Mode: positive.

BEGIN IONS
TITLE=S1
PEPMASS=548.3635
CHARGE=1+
89.0593 999 C4H9O2+
133.0855 731 C6H13O3+
87.0440 110 C4H7O2+
177.1128 72 C8H17O4+
107.0704 56 C4H11O3+
451.7189 51
128.0826 50
508.9505 48
126.9752 46
81.0189 46 CH5O4+
451.3273 45
523.1644 43
172.8701 43
506.2584 42
182.2104 41
END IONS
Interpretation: Likely formula C24H50O12 ([M+NH4]+, ion C24H54NO12+). Likely class: Organooxygen compounds. Estimated probability 0.92. Elutes at 6.4 min.
Possible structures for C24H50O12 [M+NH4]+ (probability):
  CCOCCOCCOCCOCCOCCOCCOCCOCCOCCOCCOCCO (in silico), p=13%
  other, p=87%

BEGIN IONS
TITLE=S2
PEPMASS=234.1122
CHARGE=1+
234.1124 999 precursor
202.0863 342 C12H12NO2+
174.0914 309 C11H12NO+
206.1175 269 C12H16NO2+
219.0890 165 C12H13NO3+•
204.1019 52 C12H14NO2+
191.0941 50 C11H13NO2+•
176.0706 49 C10H10NO2+
189.0784 48 C11H11NO2+•
184.0757 44 C12H10NO+
73.0646 43 C4H9O+
162.0550 42 C9H8NO2+
203.0941 37 C12H13NO2+•
187.0627 16
156.0809 15 C11H10N+
146.0966 15 C10H12N+
204.0655 13
217.0859 13
189.0915 11
178.0623 11
148.0393 8
END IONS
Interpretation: Composition C13H16NO3+; not identified further. Estimated probability 1.00. Elutes at 6.4 min.

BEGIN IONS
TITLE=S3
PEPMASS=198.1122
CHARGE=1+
180.1016 999 C10H14NO2+
163.0751 194 C10H11O2+
135.0802 129 C9H11O+
198.1118 62 precursor
137.0958 45 C9H13O+
119.0851 22
END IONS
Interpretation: Likely formula C10H15NO3 ([M+H]+, ion C10H16NO3+). Estimated probability 0.77. Elutes at 6.5 min.

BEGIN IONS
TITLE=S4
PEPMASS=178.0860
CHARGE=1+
178.0857 999 precursor
150.0909 657 C9H12NO+
163.0623 193 C9H9NO2+•
107.0850 59 C8H11+
122.0960 49 C8H12N+
161.0592 24
133.0643 22
END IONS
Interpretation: Likely formula C10H11NO2 ([M+H]+, ion C10H12NO2+). Estimated probability 0.78. Elutes at 6.6 min.

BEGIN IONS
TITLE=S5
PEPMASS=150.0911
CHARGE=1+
150.0911 999 precursor
122.0962 124 C8H12N+
107.0727 28 C7H9N+•
132.0807 13 C9H10N+
105.0695 11 C8H9+
107.0849 9 C8H11+
122.0310 6
END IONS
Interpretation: Composition C9H12NO+; not identified further. Estimated probability 1.00. Elutes at 6.6 min.

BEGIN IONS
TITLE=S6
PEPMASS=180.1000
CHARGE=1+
180.1017 999 precursor
135.0802 440 C9H11O+
163.0751 399 C10H11O2+
137.0958 133 C9H13O+
119.0852 88 C9H11+
109.0645 71 C7H9O+
109.1008 55 C8H13+
107.0852 51 C8H11+
117.0696 29 C9H9+
152.1069 24 C9H14NO+
145.0647 10
91.0538 10
END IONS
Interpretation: Composition C10H14NO2+; not identified further. Estimated probability 0.92. Elutes at 6.7 min.

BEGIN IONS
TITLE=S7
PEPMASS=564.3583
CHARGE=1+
89.0594 999 C4H9O2+ (*CCOCCO)
133.0857 539 C6H13O3+ (*CCOCCOCCO)
87.0437 111 C4H7O2+
107.0700 67 C4H11O3+ (*OCCOCCO)
177.1113 61 C8H17O4+ (*CCOCCOCCOCCO)
131.0702 23
END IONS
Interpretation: Best structure, with high confidence: dodecaethylene glycol, OCCOCCOCCOCCOCCOCCOCCOCCOCCOCCOCCOCCO (C24H50O13, [M+NH4]+). Estimated probability 0.96. Elutes at 6.8 min.
Possible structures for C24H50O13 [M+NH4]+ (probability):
  dodecaethylene glycol, OCCOCCOCCOCCOCCOCCOCCOCCOCCOCCOCCOCCO, p=96%
  other, p=4%

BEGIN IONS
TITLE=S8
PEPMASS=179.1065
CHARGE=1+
179.1062 999 precursor
133.1009 218 C10H13+
161.0958 140 C11H13O+
107.0851 101 C8H11+
93.0695 36 C7H9+
121.0644 26 C8H9O+
105.0695 21 C8H9+
151.1115 19 C10H15O+
119.0853 18 C9H11+
137.0594 17 C8H9O2+
135.1164 15 C10H15+
137.0956 14 C9H13O+
91.0538 11 C7H7+
123.1162 9 C9H15+
123.0436 9 C7H7O2+
109.1008 9 C8H13+
95.0488 7
END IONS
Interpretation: Composition C11H15O2+; not identified further. Estimated probability 1.00. Elutes at 6.8 min.

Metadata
Acquired on: Q Exactive
Run details: run type: blank
Study: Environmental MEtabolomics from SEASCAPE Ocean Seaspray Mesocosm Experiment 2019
